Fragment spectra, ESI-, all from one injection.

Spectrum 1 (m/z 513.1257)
59.0138		6.8 <C2H3O2->
61.9884		18.1
71.0139		5.0 <C3H3O2->
83.0138		5.2 <C4H3O2->
85.0295		6.1 <C4H5O2->
93.0346		5.4 <C6H5O->
113.0252		5.1 <C5H5O3->
113.9959		7.3
115.0038		4.0 <C4H3O4->
117.0349		10.2 <C8H5O->
134.0376		100.0 <C8H6O2-•>
149.0609		8.0 <C9H9O2->
193.0508		67.2 <C10H9O4->
277.0562		13.9
337.0780		85.0 <C12H17O11->
338.0817		4.7
513.1258		37.4 <C22H25O14- (precursor)>
Identity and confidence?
Ion formula C22H25O14-; adduct and structure open. Confidence 1.00. Energy setting: 27.5.

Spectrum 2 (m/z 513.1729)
59.0139		61.7 <C2H3O2->
71.0139		52.2 <C3H3O2->
73.0295		9.5 <C3H5O2->
85.0296		17.8 <C4H5O2->
87.0089		13.0 <C3H3O3->
89.0246		29.8 <C3H5O3->
101.0245		40.4 <C4H5O3->
113.0249		18.2 <C5H5O3->
119.0355		12.2 <C4H7O4->
122.0617		14.1 <C7H8NO->
202.1245		10.5 <C13H16NO->
231.1142		29.1 <C13H15N2O2->
246.1137		13.8 <C14H16NO3->
271.1090		37.5 <C15H15N2O3->
351.2033		33.2
451.1725		46.9 <C21H27N2O9->
495.1636		12.0 <C22H27N2O11->
513.1754		100.0 <C22H29N2O12- (precursor)>
What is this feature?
Ion C22H29N2O12-, likely [M-H]- of C22H30N2O12; structure open. Confidence 0.91. Energy setting: 27.5.

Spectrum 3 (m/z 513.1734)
59.0139		92.3 <C2H3O2->
61.9882		17.7
71.0139		87.9 <C3H3O2->
85.0296		32.6 <C4H5O2->
87.0088		17.7 <C3H3O3->
89.0245		54.7 <C3H5O3->
101.0246		66.7 <C4H5O3->
113.0246		33.5 <C5H5O3->
119.0353		25.1 <C4H7O4->
122.0617		23.0 <C7H8NO->
195.0669		20.6 <C10H11O4->
231.1136		38.2 <C13H15N2O2->
246.1136		17.8 <C14H16NO3->
263.0743		31.3 <C5H15N2O10->
271.1092		44.2 <C15H15N2O3->
351.2027		32.1
451.1731		37.0 <C21H27N2O9->
513.1729		100.0 <C22H29N2O12- (precursor)>
Best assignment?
Ion formula C22H29N2O12-; adduct and structure open. Confidence 0.93. Energy setting: 27.5.

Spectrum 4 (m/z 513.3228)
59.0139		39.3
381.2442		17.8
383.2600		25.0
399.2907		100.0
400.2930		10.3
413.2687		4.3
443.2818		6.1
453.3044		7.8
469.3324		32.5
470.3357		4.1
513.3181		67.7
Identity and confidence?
Unknown. Energy setting: 27.5.

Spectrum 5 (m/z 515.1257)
59.0139		53.7 <C2H3O2->
71.0139		38.8 <C3H3O2->
72.9931		10.4 <C2HO3->
78.9591		10.9
85.0298		10.6 <C4H5O2->
89.0245		45.2 <C3H5O3->
93.0346		18.2 <C6H5O->
96.9697		22.0
101.0248		16.4 <C4H5O3->
113.0249		15.7 <C5H5O3->
119.0352		14.4 <C4H7O4->
131.0829		21.0
142.9987		18.6 <C5H3O5->
172.8999		15.9
173.0456		35.0 <C7H9O5->
173.1048		15.1
179.0562		30.6 <C6H11O6->
341.1095		100.0 <C12H21O11->
Best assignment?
Ion C18H27O17-, likely [M-H]- of C18H28O17; structure open. Confidence 0.91. Energy setting: 27.5.

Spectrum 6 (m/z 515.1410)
93.0347		26.2 <C6H5O->
111.0453		5.1 <C6H7O2->
135.0454		79.8 <C8H7O2->
137.0245		4.8 <C7H5O3->
161.0247		6.1 <C9H5O3->
173.0456		55.1 <C7H9O5->
179.0351		100.0 <C9H7O4->
191.0562		38.1 <C7H11O6->
341.0879		53.1 <C15H17O9->
353.0876		9.1 <C16H17O9->
515.1412		39.9 <C22H27O14- (precursor)>
Best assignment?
Ion formula C22H27O14-; adduct and structure open. Confidence 1.00. Energy setting: 27.5.

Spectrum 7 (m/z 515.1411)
85.0296		9.9 <C4H5O2->
93.0347		6.8 <C6H5O->
133.0296		8.3 <C8H5O2->
135.0455		10.2 <C8H7O2->
161.0246		47.7 <C9H5O3->
173.0454		5.7 <C7H9O5->
179.0350		9.3 <C9H7O4->
191.0564		100.0 <C7H11O6->
323.0776		42.0 <C15H15O8->
341.0878		5.2 <C15H17O9->
515.1416		23.2 <C22H27O14- (precursor)>
Identity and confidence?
Ion formula C22H27O14-; adduct and structure open. Confidence 1.00. Energy setting: 27.5.

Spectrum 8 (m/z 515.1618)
59.0139		19.2 <C2H3O2->
71.0139		17.2 <C3H3O2->
73.0295		18.1 <C3H5O2->
83.0504		8.0 <C5H7O->
85.0296		12.7 <C4H5O2->
89.0246		17.6 <C3H5O3->
93.0347		57.7 <C6H5O->
111.0454		19.5 <C6H7O2->
113.0247		8.5 <C5H5O3->
135.0454		20.7 <C8H7O2->
137.0246		11.5 <C7H5O3->
155.0356		9.8 <C7H7O4->
173.0456		90.1 <C7H9O5->
179.0349		24.5 <C9H7O4->
179.0561		12.0 <C6H11O6->
191.0563		100.0 <C7H11O6->
341.1100		53.0 <C12H21O11->
353.0880		15.6 <C16H17O9->
Best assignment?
Ion formula C19H31O16-; adduct and structure open. Confidence 0.96. Energy setting: 27.5.

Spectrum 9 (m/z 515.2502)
59.0139		100.0 <C2H3O2->
395.2079		17.8 <C21H31O7->
413.2188		4.0 <C21H33O8->
455.2290		10.1 <C23H35O9->
Annotation?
Ion formula probably C25H39O11-. Confidence 0.84. Energy setting: 27.5.

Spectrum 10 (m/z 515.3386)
59.0138		48.3 <C2H3O2->
71.0138		2.9 <C3H3O2->
78.9592		3.0
101.0251		3.1 <C4H5O3->
152.9967		6.6
253.0940		7.9
277.1824		5.7 <C17H25O3->
279.2331		49.6 <C18H31O2->
280.2401		4.1
381.2449		3.2 <C25H33O3->
383.2600		3.9 <C25H35O3->
399.2890		15.1
453.3441		3.9
455.3189		4.9 <C29H43O4->
471.3107		6.6
471.3606		4.5
497.3302		4.2
515.3411		100.0 <C31H47O6- (precursor)>
What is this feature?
Ion formula C31H47O6-; adduct and structure open. Confidence 0.96. Energy setting: 27.5.

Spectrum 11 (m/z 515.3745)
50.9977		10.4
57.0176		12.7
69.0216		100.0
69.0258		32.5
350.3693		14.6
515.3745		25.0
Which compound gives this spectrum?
Not annotated. Energy setting: 27.5.

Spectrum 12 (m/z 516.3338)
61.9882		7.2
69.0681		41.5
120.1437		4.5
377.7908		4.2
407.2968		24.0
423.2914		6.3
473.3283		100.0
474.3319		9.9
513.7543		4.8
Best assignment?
No confident match or formula. Energy setting: 27.5.

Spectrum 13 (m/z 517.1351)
59.0138		13.4 <C2H3O2->
133.0297		5.1 <C8H5O2->
151.0038		6.5
256.0371		5.4
284.0330		85.5 <C15H8O6-•>
285.0406		98.1 <C15H9O6->
286.0441		6.3
517.1349		100.0 <C25H25O12- (precursor)>
Annotation?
Ion C25H25O12-, likely [M-H]- of C25H26O12; structure open. Class: Flavonoids. Confidence 1.00. Energy setting: 27.5.

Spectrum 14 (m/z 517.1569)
59.0139		100.0 <C2H3O2->
71.0139		30.0 <C3H3O2->
72.9930		4.3 <C2HO3->
73.0294		7.1 <C3H5O2->
83.0138		8.2 <C4H3O2->
85.0296		13.8 <C4H5O2->
87.0089		5.7 <C3H3O3->
89.0246		10.9 <C3H5O3->
97.0296		4.2 <C5H5O2->
99.0088		4.5 <C4H3O3->
101.0246		22.9 <C4H5O3->
113.0248		12.7 <C5H5O3->
154.9990		6.0
161.0456		6.3 <C6H9O5->
191.0563		4.3 <C7H11O6->
243.1245		4.3 <C12H19O5->
269.1027		5.8
431.1562		22.3 <C19H27O11->
Which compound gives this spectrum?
Ion formula C22H29O14-; adduct and structure open. Confidence 0.97. Energy setting: 27.5.

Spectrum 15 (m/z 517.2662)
59.0139		100.0 <C2H3O2->
61.9882		4.1
71.0139		14.9 <C3H3O2->
89.0246		10.2 <C3H5O3->
101.0244		8.7 <C4H5O3->
113.0247		6.5 <C5H5O3->
119.0350		4.4 <C4H7O4->
Identity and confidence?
Ion formula C25H41O11-; adduct and structure open. Confidence 0.96. Energy setting: 27.5.

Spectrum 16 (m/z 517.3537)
59.0139		3.0 <C2H3O2->
71.0502		5.3 <C4H7O->
437.3062		2.0 <C29H41O3->
439.3219		5.9 <C29H43O3->
453.3384		6.4 <C30H45O3->
455.3536		42.6 <C30H47O3->
456.3556		6.3
473.3639		6.4 <C30H49O4->
487.3441		16.8 <C30H47O5->
488.3471		2.0
499.3450		2.3 <C31H47O5->
517.3538		100.0 <C31H49O6- (precursor)>
What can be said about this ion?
Ion C31H49O6-, likely [M-H]- of C31H50O6; structure open. Confidence 0.99. Energy setting: 27.5.
Possible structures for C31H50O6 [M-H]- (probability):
  CC1CCC2(CC(=O)O)CCC3(C)C(=CCC4C5(C)CC(O)C(O)C(C)(C)C5CC(O)C43C)C2C1(C)O, p=0.19
  CC1CCC2(C(=O)O)CCC3(C)C(=CCC4C5(C)CC(O)C(O)C(C)(CO)C5CCC43C)C2(C)C1(C)O (in silico), p=0.03
  not listed, p=0.78

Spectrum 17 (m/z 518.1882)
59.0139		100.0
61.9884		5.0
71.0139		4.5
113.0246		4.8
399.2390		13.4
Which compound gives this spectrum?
Unknown. Energy setting: 27.5.

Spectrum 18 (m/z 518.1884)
59.0138		61.1 <C2H3O2->
61.9883		100.0
71.0139		17.1 <C3H3O2->
73.0295		11.3 <C3H5O2->
85.0296		4.2 <C4H5O2->
89.0245		9.5 <C3H5O3->
99.0453		4.2 <C5H7O2->
101.0244		20.8 <C4H5O3->
113.0247		10.4 <C5H5O3->
143.0353		4.4 <C6H7O4->
161.0455		6.4 <C6H9O5->
Identity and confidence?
Ion formula probably C22H32NO13-. Confidence 0.83. Energy setting: 27.5.

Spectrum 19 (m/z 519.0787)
59.0139		16.8 <C2H3O2->
109.0299		4.3 <C6H5O2->
133.0298		7.2 <C8H5O2->
284.0328		42.9 <C15H8O6-•>
285.0407		100.0 <C15H9O6->
286.0443		8.0
447.0936		73.5 <C21H19O11->
448.0975		7.5
What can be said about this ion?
Ion C23H19O14-, likely [M-H]- of C23H20O14; structure open. Class: Flavonoids. Confidence 0.97. Energy setting: 27.5.
Possible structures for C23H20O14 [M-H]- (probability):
  O=C(O)C(=O)OCC1OC(Oc2cc(O)c3c(=O)cc(-c4ccc(O)c(O)c4)oc3c2)C(O)C(O)C1O (in silico), p=0.11
  not listed, p=0.89

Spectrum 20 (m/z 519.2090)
59.0139		18.7 <C2H3O2->
71.0139		6.4 <C3H3O2->
75.0088		29.6 <C2H3O3->
89.0246		6.0 <C3H5O3->
135.0301		100.0 <C4H7O5->
Annotation?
Ion formula probably C23H35O13-. Confidence 0.71. Energy setting: 27.5.

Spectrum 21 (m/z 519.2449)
55.0189		6.3 <C3H3O->
57.0345		5.8 <C3H5O->
59.0139		100.0 <C2H3O2->
68.9540		14.0
71.0139		67.0 <C3H3O2->
73.0296		20.1 <C3H5O2->
75.0088		10.8 <C2H3O3->
83.0139		13.2 <C4H3O2->
85.0296		36.2 <C4H5O2->
89.0246		18.4 <C3H5O3->
99.0089		9.2 <C4H3O3->
101.0246		68.5 <C4H5O3->
113.0246		33.5 <C5H5O3->
119.0352		6.0 <C4H7O4->
135.0302		30.1 <C4H7O5->
161.0457		22.2 <C6H9O5->
315.1812		15.2 <C16H27O6->
477.2344		52.4 <C22H37O11->
Annotation?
Ion formula C24H39O12-; adduct and structure open. Confidence 1.00. Energy setting: 27.5.

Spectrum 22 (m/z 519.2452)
59.0139		100.0 <C2H3O2->
71.0139		44.6 <C3H3O2->
73.0294		6.8 <C3H5O2->
85.0297		12.7 <C4H5O2->
89.0246		46.7 <C3H5O3->
101.0245		19.9 <C4H5O3->
113.0246		30.1 <C5H5O3->
119.0351		15.0 <C4H7O4->
136.0168		11.2 <C7H4O3-•>
151.0403		18.1 <C8H7O3->
161.0460		7.3 <C6H9O5->
179.0569		10.1 <C6H11O6->
203.0712		5.3 <C12H11O3->
229.7802		6.1
339.1252		6.6
357.1340		15.1
415.2332		23.8
416.2342		6.9
What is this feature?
Ion formula C24H39O12-; adduct and structure open. Confidence 1.00. Energy setting: 27.5.

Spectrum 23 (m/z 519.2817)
59.0139		100.0 <C2H3O2->
71.0139		10.0 <C3H3O2->
85.0296		4.0 <C4H5O2->
101.0245		7.2 <C4H5O3->
113.0249		5.9 <C5H5O3->
399.2390		21.2 <C21H35O7->
417.2493		11.8 <C21H37O8->
What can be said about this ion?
Ion formula probably C25H43O11-. Confidence 0.84. Energy setting: 27.5.

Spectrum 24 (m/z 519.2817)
59.0139		100.0 <C2H3O2->
61.9883		4.8
71.0138		4.0 <C3H3O2->
113.0246		4.2 <C5H5O3->
399.2393		12.5 <C21H35O7->
What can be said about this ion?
Ion formula probably C25H43O11-. Confidence 0.84. Energy setting: 27.5.

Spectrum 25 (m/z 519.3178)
57.0344		3.9 <C3H5O->
59.0139		48.8 <C2H3O2->
68.9773		9.7
71.0139		30.4 <C3H3O2->
72.9931		2.9 <C2HO3->
73.0295		7.3 <C3H5O2->
75.0088		17.0 <C2H3O3->
83.0139		5.9 <C4H3O2->
85.0295		12.3 <C4H5O2->
89.0245		9.9 <C3H5O3->
95.0139		2.9 <C5H3O2->
99.0088		3.5 <C4H3O3->
101.0245		19.1 <C4H5O3->
113.0247		9.8 <C5H5O3->
135.0301		54.8 <C4H7O5->
161.0455		4.9 <C6H9O5->
477.2358		3.5
519.3182		100.0 <C26H47O10- (precursor)>
Annotation?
Ion C26H47O10-, likely [M-H]- of C26H48O10; structure open. Confidence 0.93. Energy setting: 27.5.

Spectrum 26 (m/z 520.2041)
59.0138		63.0 <C2H3O2->
61.9884		100.0
71.0139		12.5 <C3H3O2->
85.0296		5.9 <C4H5O2->
89.0246		5.7 <C3H5O3->
101.0244		7.1 <C4H5O3->
113.0247		4.8 <C5H5O3->
371.2066		8.9
413.2199		4.7 <C21H33O8->
Identity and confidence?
Formula only (level 4): ion C22H34NO13-; adduct uncertain. Energy setting: 27.5.

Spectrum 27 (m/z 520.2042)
59.0139		21.5 <C2H3O2->
61.9884		100.0
71.0139		10.8 <C3H3O2->
73.0296		7.2 <C3H5O2->
89.0245		4.0 <C3H5O3->
101.0246		9.5 <C4H5O3->
Which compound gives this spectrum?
Level 4: C22H34NO13-. Energy setting: 27.5.

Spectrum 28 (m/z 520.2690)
78.9591		49.1 <O3P->
96.9698		6.2 <H2O4P->
152.9961		100.0 <C3H6O5P->
433.2369		18.4 <C21H38O7P->
What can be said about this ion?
Ion C24H43NO9P-, likely [M-H]- of C24H44NO9P; structure open. Class: Glycerophospholipids. Confidence 1.00. Energy setting: 27.5.

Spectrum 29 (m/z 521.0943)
59.0139		77.1 <C2H3O2->
60.9930		12.3 <CHO3->
68.9723		38.3
71.0139		75.9 <C3H3O2->
72.9931		9.7 <C2HO3->
73.0295		15.5 <C3H5O2->
83.0138		9.2 <C4H3O2->
85.0296		37.6 <C4H5O2->
87.0087		10.9 <C3H3O3->
88.9882		100.0 <C2HO4->
89.0246		42.3 <C3H5O3->
101.0246		48.8 <C4H5O3->
113.0247		27.7 <C5H5O3->
119.0351		14.7 <C4H7O4->
161.0465		19.3 <C6H9O5->
229.1810		8.9
359.2824		9.8
391.2346		12.5
What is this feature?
Ion formula probably C23H21O14-. Confidence 0.83. Energy setting: 27.5.

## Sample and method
Study organism: Platycodon grandiflorus
MS platform: Q Exactive
Project: Reference metabolome of Platycodon grandiflorus, several tissues, redundant spectra removed
